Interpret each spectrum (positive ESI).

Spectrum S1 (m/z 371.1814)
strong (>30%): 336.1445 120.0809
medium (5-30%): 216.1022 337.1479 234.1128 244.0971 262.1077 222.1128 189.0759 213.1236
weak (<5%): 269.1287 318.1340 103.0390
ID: C17H27N2O7+; most likely C17H23NO7 as [M+NH4]+. No structure assigned. Class: Carboxylic acids and derivatives. Elutes at 187 s.
Peaks:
  189.0759 C8H13O5+
  213.1236 C10H17N2O3+
  222.1128 C12H16NO3+
  234.1128 C13H16NO3+
  244.0971 C14H14NO3+
  262.1077 C14H16NO4+
  269.1287 C16H17N2O2+
  318.1340 C17H20NO5+
  336.1445 C17H22NO6+

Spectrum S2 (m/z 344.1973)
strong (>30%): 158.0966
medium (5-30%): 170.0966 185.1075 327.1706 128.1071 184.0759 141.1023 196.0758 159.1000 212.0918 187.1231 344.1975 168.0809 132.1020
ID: C19H26N3O3+; most likely C19H25N3O3 as [M+H]+. No structure assigned. Class: Carboxylic acids and derivatives. Elutes at 188 s.
Peaks:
  128.1071 C7H14NO+
  132.1020 C6H14NO2+
  141.1023 C7H13N2O+
  158.0966 C11H12N+
  168.0809 C12H10N+
  170.0966 C12H12N+
  184.0759 C12H10NO+
  185.1075 C12H13N2+
  187.1231 C12H15N2+
  196.0758 C13H10NO+
  327.1706 C19H23N2O3+
  344.1975 C19H26N3O3+ precursor
Structure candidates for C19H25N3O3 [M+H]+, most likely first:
  CCC(C)C(NC(=O)C1Cc2c([nH]c3ccccc23)C(C)N1)C(=O)O (in silico) 11%
  CC(C)CC(NC(=O)C1Cc2c([nH]c3ccccc23)C(C)N1)C(=O)O (in silico) 3%
  other 86%

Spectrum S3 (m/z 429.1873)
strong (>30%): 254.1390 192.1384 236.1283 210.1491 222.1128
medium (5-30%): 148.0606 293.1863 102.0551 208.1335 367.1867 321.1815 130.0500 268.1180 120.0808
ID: C19H29N2O9+ fits the precursor and fragments; [M+H]+ of C19H28N2O9. Structure not assigned. Elutes at 189 s.
Peaks:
  102.0551 C4H8NO2+
  130.0500 C5H8NO3+
  148.0606 C5H10NO4+
  192.1384 C12H18NO+
  208.1335 C12H18NO2+
  210.1491 C12H20NO2+
  222.1128 C12H16NO3+
  236.1283 C13H18NO3+
  254.1390 C13H20NO4+
  268.1180 C13H18NO5+
  293.1863 C16H25N2O3+
  321.1815 C17H25N2O4+
  367.1867 C18H27N2O6+

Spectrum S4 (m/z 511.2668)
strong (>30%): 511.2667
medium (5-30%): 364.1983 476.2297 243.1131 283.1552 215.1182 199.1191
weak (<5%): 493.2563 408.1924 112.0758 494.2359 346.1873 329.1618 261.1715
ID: C26H35N6O5+; most likely C26H34N6O5 as [M+H]+. No structure assigned. Class: Polypeptides. Elutes at 190 s.
Peaks:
  112.0758 C6H10NO+
  199.1191 C8H15N4O2+
  215.1182 C13H15N2O+
  243.1131 C14H15N2O2+
  261.1715 C14H21N4O+
  329.1618 C17H21N4O3+
  346.1873 C17H24N5O3+
  364.1983 C17H26N5O4+
  408.1924 C23H26N3O4+
  476.2297 C26H30N5O4+
  493.2563 C26H33N6O4+
  511.2667 C26H35N6O5+ precursor

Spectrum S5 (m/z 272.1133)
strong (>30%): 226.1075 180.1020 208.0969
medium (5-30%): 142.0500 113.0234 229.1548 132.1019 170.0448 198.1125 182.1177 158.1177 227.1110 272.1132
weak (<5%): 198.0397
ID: C12H18NO6+; most likely C12H17NO6 as [M+H]+. No structure assigned. Class: Carboxylic acids and derivatives. Elutes at 190 s.
Peaks:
  113.0234 C5H5O3+
  132.1019 C6H14NO2+
  142.0500 C6H8NO3+
  158.1177 C8H16NO2+
  170.0448 C7H8NO4+
  180.1020 C10H14NO2+
  182.1177 C10H16NO2+
  198.0397 C8H8NO5+
  198.1125 C10H16NO3+
  208.0969 C11H14NO3+
  226.1075 C11H16NO4+
  272.1132 C12H18NO6+ precursor

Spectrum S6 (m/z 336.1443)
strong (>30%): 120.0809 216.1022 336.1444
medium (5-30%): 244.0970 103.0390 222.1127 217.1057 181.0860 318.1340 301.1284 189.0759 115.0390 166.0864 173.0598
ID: The ion is C17H22NO6+. Elutes at 191 s.
Peaks:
  103.0390 C4H7O3+
  115.0390 C5H7O3+
  166.0864 C9H12NO2+
  173.0598 C11H9O2+
  181.0860 C10H13O3+
  189.0759 C8H13O5+
  216.1022 C13H14NO2+
  222.1127 C12H16NO3+
  244.0970 C14H14NO3+
  318.1340 C17H20NO5+
  336.1444 C17H22NO6+ precursor

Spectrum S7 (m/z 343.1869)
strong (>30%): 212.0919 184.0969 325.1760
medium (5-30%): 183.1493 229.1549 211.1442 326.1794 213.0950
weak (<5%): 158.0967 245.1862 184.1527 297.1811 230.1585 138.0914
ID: C16H27N2O6+; most likely C16H26N2O6 as [M+H]+. No structure assigned. Elutes at 192 s.
Peaks:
  158.0967 C11H12N+
  183.1493 C10H19N2O+
  184.0969 C9H14NO3+
  211.1442 C11H19N2O2+
  212.0919 C10H14NO4+
  229.1549 C11H21N2O3+
  245.1862 C12H25N2O3+
  325.1760 C16H25N2O5+
Structure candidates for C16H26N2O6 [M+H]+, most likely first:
  CCC(C)C(NC(=O)C1CCCN1C(=O)CCCC(=O)O)C(=O)O (in silico) 7%
  CC(C)CC(NC(=O)C1CCCN1C(=O)CCCC(=O)O)C(=O)O (in silico) 5%
  other 88%

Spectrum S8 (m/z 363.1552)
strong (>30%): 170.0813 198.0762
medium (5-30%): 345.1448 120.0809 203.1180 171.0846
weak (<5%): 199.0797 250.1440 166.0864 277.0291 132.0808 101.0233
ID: C18H23N2O6+; most likely C18H22N2O6 as [M+H]+. No structure assigned. Class: Carboxylic acids and derivatives. Elutes at 192 s.
Peaks:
  170.0813 C8H12NO3+
  198.0762 C9H12NO4+
  203.1180 C12H15N2O+
  250.1440 C14H20NO3+
  345.1448 C18H21N2O5+
Structure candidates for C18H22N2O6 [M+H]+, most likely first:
  O=C(O)CCC(=O)N1CCCC1C(=O)NC(Cc1ccccc1)C(=O)O (in silico) 19%
  other 81%

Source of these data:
Organism or sample type: Mitsuaria sp. BK041
Instrument: Q Exactive
Sample: method: C18 reverse phase, positive mode, Q Exactive; strain: Mitsuaria sp. BK041; medium: R2A; extract: methanol-water (1:1); material: culture supernatant
Study: Populus trees 153 microbial isolates
Tags: Populus tree, Plant-microbiome
Accession: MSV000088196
